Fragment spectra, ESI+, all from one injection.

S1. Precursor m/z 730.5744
56.9166	19
91.9534	84
95.0856	46	C7H11+
123.9411	27
184.0742	100	C5H15NO4P+
339.2905	82	C21H39O3+
367.3224	98	C23H43O3+
392.2928	27	C20H43NO4P+
Annotation: The ion is C41H81NO7P+. Estimated probability 0.99. Retention time: 868 s. Collision energy 27.5.

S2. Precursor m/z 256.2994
60.0812	1	C3H10N+
71.0858	1	C5H11+
91.9497	1
256.3006	100	precursor
Annotation: The ion is C17H38N+. Estimated probability 0.99. Retention time: 868 s. Collision energy 27.5.
Structure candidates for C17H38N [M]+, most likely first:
- Trimethyltetradecylammonium, CCCCCCCCCCCCCC[N+](C)(C)C: 30%
- not listed: 70%

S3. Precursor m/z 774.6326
86.0968	4
184.0741	100	C5H15NO4P+
185.0780	2
Annotation: [M+H]+ of PC O-36:1, C44H88NO7P (rule-based lipid annotation). Only the total of carbons and double bonds is known. Retention time: 870 s. Collision energy 27.5.

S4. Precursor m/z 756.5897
57.0340	32	C3H5O+
57.0704	60	C4H9+
71.0858	69	C5H11+
85.1014	58	C6H13+
91.9535	28
184.0742	100	C5H15NO4P+
288.3077	8
339.2901	31	C21H39O3+
455.5280	8
615.5743	17	C41H75O3+
Annotation: The ion is C43H83NO7P+. Class: Glycerophospholipids. Estimated probability 0.97. Retention time: 870 s. Collision energy 27.5.

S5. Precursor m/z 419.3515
57.0703	5	C4H9+
71.0859	5	C5H11+
85.1016	4	C6H13+
107.0496	100	C7H7O+
121.0653	4	C8H9O+
149.0602	11	C9H9O2+
Annotation: The ion is C27H47O3+. Estimated probability 1.00. Retention time: 871 s. Collision energy 27.5.

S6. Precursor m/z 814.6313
86.0968	4
184.0741	100	C5H15NO4P+
185.0775	6
Annotation: [M+H]+ of PC 38:2, C46H88NO8P (rule-based lipid annotation). Retention time: 874 s. Collision energy 27.5.

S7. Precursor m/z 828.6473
86.0967	3
120.9664	4
164.0090	4
184.0740	100	C5H15NO4P+
687.5715	3
785.5448	2
Annotation: The ion is C47H91NO8P+. Estimated probability 0.99. Retention time: 874 s. Collision energy 27.5.

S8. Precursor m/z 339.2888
57.0704	17	C4H9+
69.0702	35	C5H9+
81.0702	26	C6H9+
83.0858	35	C6H11+
95.0859	36	C7H11+
97.1016	27	C7H13+
109.1017	18	C8H13+
121.1017	21	C9H13+
135.1173	18	C10H15+
339.2906	100	precursor
Annotation: The ion is C21H39O3+. Estimated probability 1.00. Retention time: 874 s. Collision energy 27.5.

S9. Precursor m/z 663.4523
55.0291	7
57.0704	8
91.9490	16
317.3921	6
383.1395	6	C22H24O4P+
439.2038	29	C26H32O4P+
473.1060	6
495.2682	100	C30H40O4P+
551.3305	44	C34H48O4P+
607.3944	8	C38H56O4P+ loss of C4H8
Annotation: Neutral formula C42H63O4P ([M+H]+); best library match Tris(2,4-di-tert-butylphenyl)phosphate, SMILES CC(C)(C)c1ccc(OP(=O)(Oc2ccc(C(C)(C)C)cc2C(C)(C)C)Oc2ccc(C(C)(C)C)cc2C(C)(C)C)c(C(C)(C)C)c1. Retention time: 875 s. Collision energy 27.5.

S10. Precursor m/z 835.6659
86.0968	38	C5H12N+
91.9494	34
146.9822	43	C2H5NaO4P+
184.0745	59
341.8465	11
403.1161	10
414.1889	11
512.2330	11
652.6047	100
776.5928	50	C44H84NNaO6P+ loss of C3H9N
Annotation: Likely formula C47H93N2O6P ([M+Na]+, ion C47H93N2NaO6P+). Estimated probability 0.96. Retention time: 875 s. Collision energy 27.5.

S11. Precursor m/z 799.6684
86.0967	4	C5H12N+
184.0741	100	C5H15NO4P+
Annotation: Level 3: SM 41:2;O2 | C46H91N2O6P | [M+H]+. Retention time: 876 s. Collision energy 27.5.

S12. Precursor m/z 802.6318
60.0450	2
86.0968	3
184.0741	100	C5H15NO4P+
185.0776	4
186.0789	2
282.2800	3
622.6149	5	C40H80NO3+
Annotation: phosphatidylcholine; PC 37:1; C45H88NO8P; [M+H]+. Retention time: 876 s. Collision energy 27.5.

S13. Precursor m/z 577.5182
57.0704	80	C4H9+
69.0702	57	C5H9+
71.0859	74	C5H11+
81.0702	72	C6H9+
83.0858	79	C6H11+
85.1015	51	C6H13+
95.0859	100	C7H11+
97.1015	49	C7H13+
109.1016	66	C8H13+
577.5212	89	precursor
Annotation: The ion is C37H69O4+. Class: Glycerolipids. Estimated probability 1.00. Retention time: 877 s. Collision energy 27.5.

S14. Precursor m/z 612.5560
66.9249	14
81.0701	15	C6H9+
83.0859	22	C6H11+
91.9494	45
95.0858	14	C7H11+
313.2742	71	C19H37O3+
339.2911	100	C21H39O3+
427.8916	17
518.1243	16
577.5186	60	C37H69O4+ loss of H2O + NH3
Annotation: Fragments are those of a diacylglycerol. Mass fits DG 16:0_18:1, C37H70O5, as [M+NH4]+. Retention time: 877 s. Collision energy 27.5.

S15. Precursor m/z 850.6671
86.0967	4
184.0740	100	C5H15NO4P+
Annotation: Lipid: PC O-42:5 (C50H92NO7P, [M+H]+). Sum composition; the individual chains are not resolved. Retention time: 877 s. Collision energy 27.5.

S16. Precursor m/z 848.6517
86.0965	4	C5H12N+
91.9490	3
184.0740	100	C5H15NO4P+
Annotation: ether phosphatidylcholine; PC O-42:6; C50H90NO7P; [M+H]+. Retention time: 877 s. Collision energy 27.5.

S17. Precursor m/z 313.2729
57.0340	13	C3H5O+
57.0704	46	C4H9+
69.0702	8	C5H9+
71.0859	41	C5H11+
81.0702	14	C6H9+
83.0858	14	C6H11+
85.1015	28	C6H13+
95.0859	21	C7H11+
109.1017	15	C8H13+
313.2746	100	precursor
Annotation: The ion is C19H37O3+. Estimated probability 1.00. Retention time: 877 s. Collision energy 27.5.

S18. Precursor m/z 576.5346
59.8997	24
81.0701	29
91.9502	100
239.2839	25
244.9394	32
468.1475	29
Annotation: No annotation. Retention time: 877 s. Collision energy 27.5.

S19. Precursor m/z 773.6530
86.0968	4	C5H12N+
91.9483	8
91.9547	6
184.0740	100	C5H15NO4P+
185.0774	4
Annotation: Fragments are those of a sphingomyelin. Mass fits SM 39:1;O2, C44H89N2O6P, as [M+H]+. Retention time: 877 s. Collision energy 27.5.

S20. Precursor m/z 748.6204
86.0967	4
184.0740	100	C5H15NO4P+
Annotation: Lipid PC O-34:0 (C42H86NO7P, [M+H]+); chains and positions are not fixed. Estimated probability 0.97. Retention time: 883 s. Collision energy 27.5.

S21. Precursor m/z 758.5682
86.0969	4
91.9516	3
184.0740	100	C5H15NO4P+
Annotation: Lipid PC 34:2 (C42H80NO8P, [M+H]+); chains and positions are not fixed. Estimated probability 0.91. Retention time: 883 s. Collision energy 27.5.

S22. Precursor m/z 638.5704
83.0858	12	C6H11+
91.9500	40
203.8945	11
256.2526	11
265.2535	13	C18H33O+
339.2898	100	C21H39O3+
512.8116	15
603.5341	42	C39H71O4+ loss of H2O + NH3
Annotation: Lipid: DG 18:1_18:1 (C39H72O5, [M+NH4]+). Retention time: 883 s. Collision energy 27.5.

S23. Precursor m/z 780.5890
67.0545	31	C5H7+
81.0702	31	C6H9+
93.0704	27	C7H9+
95.0859	38	C7H11+
119.0860	32	C9H11+
129.0549	27	C6H9O3+
203.1805	36	C15H23+
322.3478	38	C22H44N+
361.2746	100	C23H37O3+
420.3250	55
Annotation: The ion is C45H83NO7P+. Estimated probability 1.00. Retention time: 883 s. Collision energy 27.5.

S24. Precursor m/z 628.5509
57.0704	21	C4H9+
71.0858	23	C5H11+
81.0702	13	C6H9+
85.1015	15	C6H13+
95.0859	28	C7H11+
109.1017	18	C8H13+
155.1436	24	C10H19O+
183.1751	36	C12H23O+
411.3483	100	C25H47O4+
439.3798	50	C27H51O4+
Annotation: Lipid: TG 34:0 (C37H70O6, [M+NH4]+). Sum composition; the individual chains are not resolved. Retention time: 883 s. Collision energy 27.5.

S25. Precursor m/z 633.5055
57.0705	9	C4H9+
71.0859	9	C5H11+
95.0860	15	C7H11+
155.1434	10	C10H19O+
183.1753	20	C12H23O+
411.3486	56
433.3309	40	C25H46NaO4+
439.3795	25
461.3616	20	C27H50NaO4+
633.5088	100	precursor
Annotation: Best ion formula, uncertain: C37H70NaO6+. Retention time: 883 s. Collision energy 27.5.

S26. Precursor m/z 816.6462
86.0967	4	C5H12N+
184.0740	100	C5H15NO4P+
185.0775	28
186.0783	19
187.0817	2
Annotation: Likely formula C46H90NO8P ([M+H]+, ion C46H91NO8P+). Estimated probability 0.99. Retention time: 885 s. Collision energy 27.5.

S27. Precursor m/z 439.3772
57.0704	91	C4H9+
67.0546	18	C5H7+
71.0858	71	C5H11+
81.0702	35	C6H9+
83.0858	34	C6H11+
85.1015	61	C6H13+
95.0859	100	C7H11+
109.1016	67	C8H13+
183.1750	65	C12H23O+
439.3794	63	precursor
Annotation: Likely formula C27H52O5 ([M+H-H2O]+, ion C27H51O4+). Class: Glycerolipids. Estimated probability 0.93. Retention time: 889 s. Collision energy 27.5.

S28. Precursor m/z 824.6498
86.0967	3
184.0740	100	C5H15NO4P+
Annotation: Lipid PC O-40:4 (C48H90NO7P, [M+H]+); chains and positions are not fixed. Estimated probability 0.93. Retention time: 891 s. Collision energy 27.5.

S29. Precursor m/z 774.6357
86.0966	3
184.0740	100	C5H15NO4P+
Annotation: Lipid PC O-36:1 (C44H88NO7P, [M+H]+); chains and positions are not fixed. Estimated probability 0.99. Retention time: 892 s. Collision energy 27.5.

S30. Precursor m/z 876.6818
86.0967	4
184.0740	100	C5H15NO4P+
Annotation: [M+H]+ of PC O-44:6, C52H94NO7P (rule-based lipid annotation). Retention time: 892 s. Collision energy 27.5.

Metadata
Instrument: Thermo Q Exactive Orbitrap
Study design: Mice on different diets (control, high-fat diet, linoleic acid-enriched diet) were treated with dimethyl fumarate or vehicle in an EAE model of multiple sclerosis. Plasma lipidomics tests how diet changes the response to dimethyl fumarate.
Sample metadata: run type: pooled QC; chromatography: Reversed phase; Thermo Acclaim C30 (150 x 2.1mm,3um); material: Blood (plasma)
Project: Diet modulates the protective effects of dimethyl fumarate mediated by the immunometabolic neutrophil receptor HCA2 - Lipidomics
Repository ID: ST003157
